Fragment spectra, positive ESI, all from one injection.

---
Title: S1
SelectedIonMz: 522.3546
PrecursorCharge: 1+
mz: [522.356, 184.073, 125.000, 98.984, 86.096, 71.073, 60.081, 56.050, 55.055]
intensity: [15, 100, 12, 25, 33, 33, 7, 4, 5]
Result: Ion formula C26H53NO7P+; adduct and structure open. Class: Glycerophospholipids. Eluted at 863 s.
Peak formulas, by exact mass: 55.055 C4H7+ | 56.050 C3H6N+ | 60.081 C3H10N+ | 86.096 C5H12N+ | 98.984 H4O4P+ | 125.000 C2H6O4P+ | 184.073 C5H15NO4P+ | 522.356 C26H53NO7P+ precursor

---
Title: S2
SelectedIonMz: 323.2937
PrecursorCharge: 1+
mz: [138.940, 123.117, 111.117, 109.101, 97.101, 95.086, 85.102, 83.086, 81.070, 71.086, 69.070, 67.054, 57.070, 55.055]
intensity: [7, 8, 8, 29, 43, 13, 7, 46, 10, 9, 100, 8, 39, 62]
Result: Ion formula C21H39O2+; adduct and structure open. Eluted at 856 s.
Peak formulas, by exact mass: 55.055 C4H7+ | 57.070 C4H9+ | 67.054 C5H7+ | 69.070 C5H9+ | 71.086 C5H11+ | 81.070 C6H9+ | 83.086 C6H11+ | 85.102 C6H13+ | 95.086 C7H11+ | 97.101 C7H13+ | 109.101 C8H13+ | 111.117 C8H15+ | 123.117 C9H15+

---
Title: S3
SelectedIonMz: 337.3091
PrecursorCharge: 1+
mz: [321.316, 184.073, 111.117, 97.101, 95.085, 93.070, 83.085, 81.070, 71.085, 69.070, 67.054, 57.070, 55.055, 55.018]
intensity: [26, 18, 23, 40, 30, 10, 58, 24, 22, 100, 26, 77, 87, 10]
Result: Ion formula C22H41O2+; adduct and structure open. Eluted at 884 s.
Peak formulas, by exact mass: 55.018 C3H3O+ | 55.055 C4H7+ | 57.070 C4H9+ | 67.054 C5H7+ | 69.070 C5H9+ | 71.085 C5H11+ | 81.070 C6H9+ | 83.085 C6H11+ | 93.070 C7H9+ | 95.085 C7H11+ | 97.101 C7H13+ | 111.117 C8H15+

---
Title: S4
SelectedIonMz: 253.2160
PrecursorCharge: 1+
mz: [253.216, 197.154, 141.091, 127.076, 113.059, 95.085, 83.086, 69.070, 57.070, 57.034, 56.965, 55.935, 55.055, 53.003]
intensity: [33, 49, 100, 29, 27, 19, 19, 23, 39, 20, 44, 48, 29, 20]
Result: Ion C16H29O2+, likely [M+H]+ of C16H28O2; structure open. Eluted at 676 s.
Peak formulas, by exact mass: 53.003 C3HO+ | 55.055 C4H7+ loss of C12H22O2 | 57.034 C3H5O+ loss of C13H24O | 57.070 C4H9+ loss of C12H20O2 | 69.070 C5H9+ loss of C11H20O2 | 83.086 C6H11+ loss of C10H18O2 | 95.085 C7H11+ loss of C9H18O2 | 113.059 C6H9O2+ loss of C10H20 | 127.076 C7H11O2+ loss of C9H18 | 141.091 C8H13O2+ loss of C8H16 | 197.154 C12H21O2+ loss of C4H8 | 253.216 C16H29O2+ precursor

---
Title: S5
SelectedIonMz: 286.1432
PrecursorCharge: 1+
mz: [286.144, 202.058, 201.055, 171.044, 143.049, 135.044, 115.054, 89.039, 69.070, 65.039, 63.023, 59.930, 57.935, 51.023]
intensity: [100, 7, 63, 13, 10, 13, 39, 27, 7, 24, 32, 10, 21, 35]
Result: Ion formula C17H20NO3+; adduct and structure open. Class: Benzodioxoles. Eluted at 653 s.
Peak formulas, by exact mass: 51.023 C4H3+ | 63.023 C5H3+ | 65.039 C5H5+ | 69.070 C5H9+ | 89.039 C7H5+ loss of C10H15NO3 | 115.054 C9H7+ loss of C8H13NO3 | 135.044 C8H7O2+ loss of C9H13NO | 143.049 C10H7O+ loss of C7H13NO2 | 171.044 C11H7O2+ loss of C6H13NO | 201.055 C12H9O3+ loss of C5H11N | 286.144 C17H20NO3+ precursor

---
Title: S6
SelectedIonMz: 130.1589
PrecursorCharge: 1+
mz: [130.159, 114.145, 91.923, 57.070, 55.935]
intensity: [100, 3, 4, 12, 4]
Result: Ion formula C8H20N+; adduct and structure open. Class: Organonitrogen compounds. Eluted at 708 s.
Peak formulas, by exact mass: 57.070 C4H9+ loss of C4H11N | 130.159 C8H20N+ precursor

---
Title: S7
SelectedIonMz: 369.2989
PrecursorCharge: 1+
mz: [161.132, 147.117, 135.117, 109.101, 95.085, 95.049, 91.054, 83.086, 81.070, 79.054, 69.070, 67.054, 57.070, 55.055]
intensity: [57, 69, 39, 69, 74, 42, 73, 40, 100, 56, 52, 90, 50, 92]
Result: Ion formula C22H41O4+; adduct and structure open. Eluted at 812 s.
Peak formulas, by exact mass: 55.055 C4H7+ | 57.070 C4H9+ | 67.054 C5H7+ | 69.070 C5H9+ | 79.054 C6H7+ | 81.070 C6H9+ | 83.086 C6H11+ | 91.054 C7H7+ | 95.049 C6H7O+ | 95.085 C7H11+ | 109.101 C8H13+ | 135.117 C10H15+ | 147.117 C11H15+ | 161.132 C12H17+

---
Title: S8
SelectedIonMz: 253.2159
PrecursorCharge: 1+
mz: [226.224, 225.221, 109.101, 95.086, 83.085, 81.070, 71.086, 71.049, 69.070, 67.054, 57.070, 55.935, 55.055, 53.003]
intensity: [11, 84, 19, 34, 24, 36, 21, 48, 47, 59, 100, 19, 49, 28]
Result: Ion formula C16H29O2+; adduct and structure open. Class: Fatty Acyls. Eluted at 827 s.
Peak formulas, by exact mass: 53.003 C3HO+ | 55.055 C4H7+ loss of C12H22O2 | 57.070 C4H9+ loss of C12H20O2 | 67.054 C5H7+ loss of C11H22O2 | 69.070 C5H9+ loss of C11H20O2 | 71.049 C4H7O+ loss of C12H22O | 71.086 C5H11+ loss of C11H18O2 | 81.070 C6H9+ loss of C10H20O2 | 83.085 C6H11+ loss of C10H18O2 | 95.086 C7H11+ loss of C9H18O2 | 109.101 C8H13+ loss of C8H16O2 | 225.221 C15H29O+ loss of CO

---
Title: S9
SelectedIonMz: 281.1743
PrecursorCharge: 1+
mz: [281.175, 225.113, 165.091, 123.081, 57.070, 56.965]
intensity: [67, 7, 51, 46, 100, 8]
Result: Ion formula C16H25O4+; adduct and structure open. Eluted at 645 s.
Peak formulas, by exact mass: 57.070 C4H9+ | 123.081 C8H11O+ loss of C8H14O3 | 165.091 C10H13O2+ loss of C6H12O2 | 281.175 C16H25O4+ precursor

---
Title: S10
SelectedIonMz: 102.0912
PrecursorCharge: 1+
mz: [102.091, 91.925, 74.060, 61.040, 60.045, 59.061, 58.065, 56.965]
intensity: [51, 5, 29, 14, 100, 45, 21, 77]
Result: Ion formula C5H12NO+; adduct and structure open. Eluted at 930 s.
Peak formulas, by exact mass: 58.065 C3H8N+ loss of C2H4O | 60.045 C2H6NO+ loss of C3H6 | 74.060 C3H8NO+ loss of C2H4 | 102.091 C5H12NO+ precursor

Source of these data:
Source: Homo sapiens
Instrument: Q Exactive
Study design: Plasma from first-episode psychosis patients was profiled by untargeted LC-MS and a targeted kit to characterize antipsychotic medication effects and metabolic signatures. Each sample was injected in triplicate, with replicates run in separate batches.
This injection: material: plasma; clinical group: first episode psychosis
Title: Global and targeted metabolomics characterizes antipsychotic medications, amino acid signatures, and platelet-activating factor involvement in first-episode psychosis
